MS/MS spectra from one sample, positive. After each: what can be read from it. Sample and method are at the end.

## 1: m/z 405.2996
145.1005	13	C11H13+
149.1319	6	C11H17+
199.1475	5	C15H19+
213.1633	4	C16H21+
215.1786	11	C16H23+
245.1525	8	C16H21O2+
309.2565	100	C23H33+ (C2H8O4 lost)
319.2405	8	C24H31+ (CH10O4 lost)
327.2669	5	C23H35O+ (C2H6O3 lost)
337.2514	30	C24H33O+ (CH8O3 lost)
355.2618	64	C24H35O2+ (CH6O2 lost)
369.2775	24	C25H37O2+ (2 H2O lost)
373.2726	14	C24H37O3+ (CH4O lost)
[M+H]+ of methyl (3alpha)-3-hydroxy-12-oxocholan-24-oate (C25H40O4); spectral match. COC(=O)CCC(C)C1CCC2C3CCC4CC(O)CCC4(C)C3CC(=O)C12C No standard was run, so an isomer is possible. (Lipids and lipid-like molecules / Steroids and steroid derivatives). tR 570 s.

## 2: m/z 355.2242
57.0695	11	C4H9+
83.0851	18	C6H11+
98.9837	19	H4O4P+
101.0956	28	C6H13O+
109.1005	7	C8H13+
124.9995	8	C2H6O4P+
143.0100	21	C2H8O5P+
199.0725	100	C6H16O5P+
255.1355	12	C10H24O5P+
295.1692	10
299.1615	8
309.2562	19
323.1646	6
323.2027	10
324.3254	7
337.2170	5
337.2549	5
355.2274	36
C16H36O6P+; most likely C16H35O6P as [M+H]+. No structure assigned. Class: Organic phosphoric acids and derivatives. tR 569 s.
Candidates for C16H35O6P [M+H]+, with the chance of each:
  CCCCOCCOP(=O)(OCCCC)OCCOCCCC (in silico) 22%
  other 78%

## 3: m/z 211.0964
95.0849	10	C7H11+
101.0227	13	C4H5O3+
109.0642	7	C7H9O+
111.0798	7	C7H11O+
123.0799	13	C8H11O+ (C3H4O3 lost)
125.0954	2	C8H13O+ (C3H2O3 lost)
137.0591	3	C8H9O2+ (C3H6O2 lost)
137.0955	2	C9H13O+ (C2H2O3 lost)
141.0540	4	C7H9O3+ (C4H6O lost)
143.0333	11	C6H7O4+ (C5H8 lost)
151.0747	32	C9H11O2+ (C2H4O2 lost)
169.0877	2
169.0982	2
183.1010	22	C10H15O3+ (CO lost)
211.0958	100	C11H15O4+ (precursor)
Composition C11H15O4+; not identified further. tR 564 s.

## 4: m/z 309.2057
57.0695	42	C4H9+
115.0386	23	C5H7O3+
137.0592	19	C8H9O2+
161.0956	19	C11H13O+
165.0542	15	C9H9O3+
175.1113	35	C12H15O+
179.1059	27	C11H15O2+
193.1217	76	C12H17O2+
203.1060	19
207.1373	15	C13H19O2+
217.1210	15
221.1164	85	C13H17O3+ (C5H12O lost)
235.1316	54	C14H19O3+ (C4H10O lost)
249.1839	49	C16H25O2+ (C2H4O2 lost)
253.1422	71	C14H21O4+ (C4H8 lost)
277.1790	63	C17H25O3+ (CH4O lost)
281.2104	24	C17H29O3+ (CO lost)
291.1949	100	C18H27O3+ (H2O lost)
Composition C18H29O4+; not identified further. tR 527 s.

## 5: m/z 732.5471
57.0333	6	C3H5O+
59.0487	90	C3H7O+
115.0752	14	C6H11O2+
117.0536	8	C5H9O3+
117.0904	100	C6H13O2+
159.1375	4	C9H19O2+
175.1321	28	C9H19O3+
PPG (12), CC(O)COC(C)COC(C)COC(C)COC(C)COC(C)COC(C)COC(C)COC(C)COC(C)COC(C)COC(C)CO; C36H74O13, [M+NH4]+. No standard was run. Class: Organooxygen compounds. tR 544 s.
Candidates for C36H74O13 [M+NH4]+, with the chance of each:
  PPG (12), CC(O)COC(C)COC(C)COC(C)COC(C)COC(C)COC(C)COC(C)COC(C)COC(C)COC(C)COC(C)CO 93%
  other 7%

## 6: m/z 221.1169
165.0541	52	C9H9O3+ (C4H8 lost)
166.0574	4
179.1061	38	C11H15O2+ (C2H2O lost)
180.1094	4
193.1217	3	C12H17O2+ (CO lost)
203.1061	3	C13H15O2+ (H2O lost)
221.1162	100	C13H17O3+ (precursor)
Composition C13H17O3+; not identified further. tR 565 s.

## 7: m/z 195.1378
57.0695	6	C4H9+
111.0800	4	C7H11O+ (C5H8O lost)
127.0750	12	C7H11O2+ (C5H8 lost)
139.0750	28	C8H11O2+ (C4H8 lost)
149.1321	2	C11H17+ (CH2O2 lost)
159.1163	1	C12H15+ (2 H2O lost)
167.1426	5	C11H19O+ (CO lost)
177.1270	3	C12H17O+ (H2O lost)
195.1375	100	C12H19O2+ (precursor)
Composition C12H19O2+; not identified further. tR 554 s.

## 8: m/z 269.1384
115.0384	10	C5H7O3+
153.0541	7	C8H9O3+
181.0490	11	C9H9O4+ (C5H12O lost)
181.0853	5	C10H13O3+ (C4H8O2 lost)
209.1165	100	C12H17O3+ (C2H4O2 lost)
213.1113	13	C11H17O4+ (C3H4O lost)
237.1114	45	C13H17O4+ (CH4O lost)
Composition C14H21O5+; not identified further. tR 545 s.

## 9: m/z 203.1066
161.0957	27	C11H13O+ (C2H2O lost)
175.1114	6	C12H15O+ (CO lost)
185.1321	7
203.1065	100	C13H15O2+ (precursor)
Composition C13H15O2+; not identified further. tR 566 s.

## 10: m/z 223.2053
69.0331	3	C4H5O+
69.0695	2	C5H9+
81.0695	2	C6H9+
83.0487	2	C5H7O+
83.0851	2	C6H11+
95.0851	2	C7H11+
97.0643	1	C6H9O+
109.1008	2	C8H13+
111.0800	4	C7H11O+
139.1113	14	C9H15O+ (C6H12 lost)
149.1320	2	C11H17+ (C4H10O lost)
151.1477	3	C11H19+ (C4H8O lost)
153.1270	6	C10H17O+ (C5H10 lost)
163.1478	1	C12H19+ (C3H8O lost)
167.1426	2	C11H19O+ (C4H8 lost)
181.1582	1	C12H21O+ (C3H6 lost)
205.1946	3	C15H25+ (H2O lost)
223.2051	100	C15H27O+ (precursor)
C15H27O+; most likely C15H26O as [M+H]+. No structure assigned. tR 597 s.

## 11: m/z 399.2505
55.0539	6
57.0695	16	C4H9+
83.0851	18	C6H11+
98.9837	9	H4O4P+
101.0956	29	C6H13O+
124.9994	6	C2H6O4P+
143.0099	24	C2H8O5P+
199.0724	100	C6H16O5P+
200.0759	5
243.0984	4	C8H20O6P+
299.1609	16	C12H28O6P+
[M+H]+ of Tri(butoxyethyl)phosphate (C18H39O7P); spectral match. P(=O)(OCCOCCCC)(OCCOCCCC)OCCOCCCC Stereochemistry is not determined. (Organic acids and derivatives > Organic phosphoric acids and derivatives). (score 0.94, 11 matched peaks). tR 575 s.

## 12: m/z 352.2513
95.0850	4	C7H11+
109.1008	4	C8H13+
124.0058	34	C2H6NO3S+
252.2678	9	C17H34N+ (H4O4S lost)
334.2400	100	C17H36NO3S+ (H2O lost)
352.2560	7
C17H38NO4S+; most likely C17H37NO4S as [M+H]+. No structure assigned. Class: Organic sulfonic acids and derivatives. tR 522 s.
Candidates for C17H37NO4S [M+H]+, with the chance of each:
  Capnine, CC(C)CCCCCCCCCCCC(O)C(N)CS(=O)(=O)O 30%
  CCCCCCCCCCCCCCC(O)C(N)CS(=O)(=O)O (in silico) 8%
  other 62%

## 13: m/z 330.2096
57.0696	5	C4H9+
102.0909	7	C5H12NO+
135.1165	5	C10H15+
169.1041	100	C10H17S+
170.1073	10
186.1306	21	C10H20NS+
215.1094	6	C11H19O2S+
229.1251	79	C12H21O2S+
230.1284	11
246.1517	28	C12H24NO2S+ (C5H8O lost)
270.1880	29	C15H28NOS+ (C2H4O2 lost)
271.1901	4
330.2088	4	C17H32NO3S+ (precursor)
C17H32NO3S+; most likely C17H31NO3S as [M+H]+. No structure assigned. Class: Carboxylic acids and derivatives. tR 578 s.

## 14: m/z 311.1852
57.0695	68	C4H9+
117.0540	5	C5H9O3+
139.0385	11	C7H7O3+
167.1059	4	C10H15O2+
177.0910	6	C11H13O2+
181.1225	5	C11H17O2+
195.1010	100	C11H15O3+
209.1164	15	C12H17O3+
223.0959	23	C12H15O4+ (C5H12O lost)
227.1269	34	C12H19O4+ (C5H8O lost)
237.1098	20
241.1216	55	C16H17O2+ (CH10O3 lost)
251.1431	7
255.1201	10
269.1541	5
279.1360	5
279.1581	17	C16H23O4+ (CH4O lost)
Composition C17H27O5+; not identified further. tR 578 s.

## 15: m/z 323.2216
57.0695	7	C4H9+
207.1010	6	C12H15O3+
221.1166	15	C13H17O3+
239.1271	100	C13H19O4+ (C6H12 lost)
267.1581	7	C15H23O4+ (C4H8 lost)
291.1587	5
C19H31O4+; most likely C19H30O4 as [M+H]+. No structure assigned. tR 579 s.

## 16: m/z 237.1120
111.0436	9	C6H7O2+
153.0542	18	C8H9O3+ (C5H8O lost)
181.0491	24	C9H9O4+ (C4H8 lost)
191.1062	12	C12H15O2+ (CH2O2 lost)
209.1167	100	C12H17O3+ (CO lost)
219.1010	6	C13H15O3+ (H2O lost)
237.1110	39	C13H17O4+ (precursor)
Composition C13H17O4+; not identified further. tR 546 s.

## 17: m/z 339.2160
209.1167	48	C12H17O3+
237.1115	100	C13H17O4+
238.1150	4
283.1533	10	C15H23O5+ (C4H8 lost)
293.1740	5	C17H25O4+ (C2H6O lost)
C19H31O5+; most likely C19H30O5 as [M+H]+. No structure assigned. Class: Carboxylic acids and derivatives. tR 565 s.

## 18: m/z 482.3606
86.0959	5	C5H12N+
104.1065	100	C5H14NO+
184.0728	26	C5H15NO4P+
482.3608	20	C24H53NO6P+ (precursor)
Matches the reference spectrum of LPC O-16:0: C24H52NO6P, ion [M+H]+. The spectrum gives chain length, not branching or attachment site. Belongs to ether lysophosphatidylcholine. tR 570 s.

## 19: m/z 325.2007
181.0492	7	C9H9O4+
209.1166	52	C12H17O3+
237.1115	100	C13H17O4+ (C5H12O lost)
269.1375	20	C14H21O5+ (C4H8 lost)
293.1749	6
307.1896	5	C18H27O4+ (H2O lost)
325.2030	9	C18H29O5+ (precursor)
C18H29O5+; most likely C18H28O5 as [M+H]+. No structure assigned. tR 557 s.

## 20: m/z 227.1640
139.0749	14	C8H11O2+ (C5H12O lost)
195.1374	100	C12H19O2+ (CH4O lost)
199.1115	8
209.1643	6
227.1641	8	C13H23O3+ (precursor)
C13H23O3+; most likely C13H22O3 as [M+H]+. No structure assigned. tR 554 s.
Candidates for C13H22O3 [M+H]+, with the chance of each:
  Methyl dihydrojasmonate, CCCCCC1C(=O)CCC1CC(=O)OC 6%
  other 94%

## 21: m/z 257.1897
123.0800	5	C8H11O+
131.0851	2	C10H11+
133.1007	2	C10H13+
135.1163	11	C10H15+
145.1007	2	C11H13+
159.1163	2	C12H15+ (C6H10O lost)
161.1319	5	C12H17+ (C6H8O lost)
171.1163	5	C13H15+ (C5H10O lost)
173.0958	2	C12H13O+ (C6H12 lost)
173.1319	15	C13H17+ (C5H8O lost)
187.1112	2	C13H15O+ (C5H10 lost)
187.1476	4	C14H19+ (C4H6O lost)
201.1268	4	C14H17O+ (C4H8 lost)
215.1426	2	C15H19O+ (C3H6 lost)
215.1788	9	C16H23+ (C2H2O lost)
229.1944	6	C17H25+ (CO lost)
239.1787	4	C18H23+ (H2O lost)
257.1891	100	C18H25O+ (precursor)
Composition C18H25O+; not identified further. tR 592 s.

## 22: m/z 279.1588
95.0849	11	C7H11+
109.1005	8	C8H13+
123.0801	8	C8H11O+
149.0228	100	C8H5O3+
149.0955	31	C10H13O+
159.0799	6	C11H11O+
163.1110	9	C11H15O+
191.1059	24	C12H15O2+ (C4H8O2 lost)
205.1580	6	C14H21O+ (C2H2O3 lost)
219.0987	6
219.1734	11
223.1319	96	C13H19O3+ (C3H4O lost)
237.1277	13
247.0946	12
247.1322	16	C15H19O3+ (CH4O lost)
247.1681	17
251.1424	21
261.2202	9
C16H23O4+; most likely C16H22O4 as [M+H]+. No structure assigned. Class: Benzene and substituted derivatives. tR 583 s.
Candidates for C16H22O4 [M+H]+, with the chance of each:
  Dibutyl phthalate, CCCCOC(=O)c1ccccc1C(=O)OCCCC 16%
  Diisobutyl phthalate, CC(C)COC(=O)c1ccccc1C(=O)OCC(C)C 8%
  Octyl hydrogen phthalate, CCCCCCCCOC(=O)c1ccccc1C(=O)O 6%
  Di-tert-butyl phthalate, CC(C)(C)OC(=O)c1ccccc1C(=O)OC(C)(C)C 6%
  MEHP, CCCCC(CC)COC(=O)c1ccccc1C(=O)O 6%
  other 58%

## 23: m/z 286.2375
62.0599	7	C2H8NO+
95.0847	5	C7H11+
104.0701	100	C4H10NO2+
266.0710	9
269.2461	6
271.1110	10
271.1470	8
281.0377	9
283.0535	24
Composition C16H32NO3+; not identified further. tR 594 s.

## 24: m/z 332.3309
58.0649	1	C3H8N+
91.0539	8	C7H7+
92.0572	1
240.2683	14	C16H34N+ (C7H8 lost)
241.2716	3
332.3306	100	C23H42N+ (precursor)
Benzyl-dimethyl-tetradecylammonium, CCCCCCCCCCCCCC[N+](C)(C)Cc1ccccc1 or a close isomer (C23H42N, [M]+). Class: Benzene and substituted derivatives. tR 554 s.
Candidates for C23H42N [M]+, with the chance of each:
  Benzyl-dimethyl-tetradecylammonium, CCCCCCCCCCCCCC[N+](C)(C)Cc1ccccc1 96%
  other 4%

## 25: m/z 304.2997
91.0538	7	C7H7+
92.0570	1
212.2368	13	C14H30N+ (C7H8 lost)
213.2402	2
304.2990	100	C21H38N+ (precursor)
Benzododecinium, CCCCCCCCCCCC[N+](C)(C)Cc1ccccc1 or a close isomer (C21H38N, [M]+). Class: Benzene and substituted derivatives. tR 526 s.
Candidates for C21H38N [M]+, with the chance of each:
  Benzododecinium, CCCCCCCCCCCC[N+](C)(C)Cc1ccccc1 97%
  other 3%

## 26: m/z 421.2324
146.9812	37	C2H5NaO4P+
203.0437	10	C6H13NaO4P+
221.0541	17	C6H15NaO5P+
321.1425	76	C12H27NaO6P+
322.1457	8
421.2310	100	C18H39NaO7P+ (precursor)
C18H39NaO7P+; most likely C18H39O7P as [M+Na]+. No structure assigned. Class: Organic phosphoric acids and derivatives. tR 575 s.
Candidates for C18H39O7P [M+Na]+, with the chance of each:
  Tri(butoxyethyl)phosphate, CCCCOCCOP(=O)(OCCOCCCC)OCCOCCCC 17%
  other 83%

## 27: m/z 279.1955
95.0850	1	C7H11+
109.1009	1	C8H13+
149.0958	1	C10H13O+
163.1112	1	C11H15O+
191.1063	2	C12H15O2+ (C5H12O lost)
201.1630	1	C15H21+ (C2H6O3 lost)
205.1217	1	C13H17O2+ (C4H10O lost)
205.1583	1	C14H21O+ (C3H6O2 lost)
219.1367	2	C14H19O2+ (C3H8O lost)
219.1739	2	C15H23O+ (C2H4O2 lost)
223.1317	2	C13H19O3+ (C4H8 lost)
247.0956	1
247.1328	2
247.1684	4	C16H23O2+ (CH4O lost)
251.1434	1
261.1844	1	C17H25O2+ (H2O lost)
261.2206	1
279.1946	100	C17H27O3+ (precursor)
Composition C17H27O3+; not identified further. tR 553 s.

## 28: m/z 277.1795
221.1160	3	C13H17O3+ (C4H8 lost)
235.1688	46	C15H23O2+ (C2H2O lost)
277.1792	100	C17H25O3+ (precursor)
Composition C17H25O3+; not identified further. tR 572 s.

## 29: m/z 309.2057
85.0280	12	C4H5O2+
115.0385	33	C5H7O3+
165.0542	9	C9H9O3+
175.1112	5	C12H15O+
193.1218	12	C12H17O2+
197.0804	5	C10H13O4+
203.1062	5
221.1167	100	C13H17O3+ (C5H12O lost)
222.1200	10
253.1428	77	C14H21O4+ (C4H8 lost)
254.1462	9
277.1791	5	C17H25O3+ (CH4O lost)
309.2055	16	C18H29O4+ (precursor)
C18H29O4+; most likely C18H28O4 as [M+H]+. No structure assigned. tR 560 s.

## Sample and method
Source given for the study: environmental samples
Instrument: LTQ Orbitrap Elite
Study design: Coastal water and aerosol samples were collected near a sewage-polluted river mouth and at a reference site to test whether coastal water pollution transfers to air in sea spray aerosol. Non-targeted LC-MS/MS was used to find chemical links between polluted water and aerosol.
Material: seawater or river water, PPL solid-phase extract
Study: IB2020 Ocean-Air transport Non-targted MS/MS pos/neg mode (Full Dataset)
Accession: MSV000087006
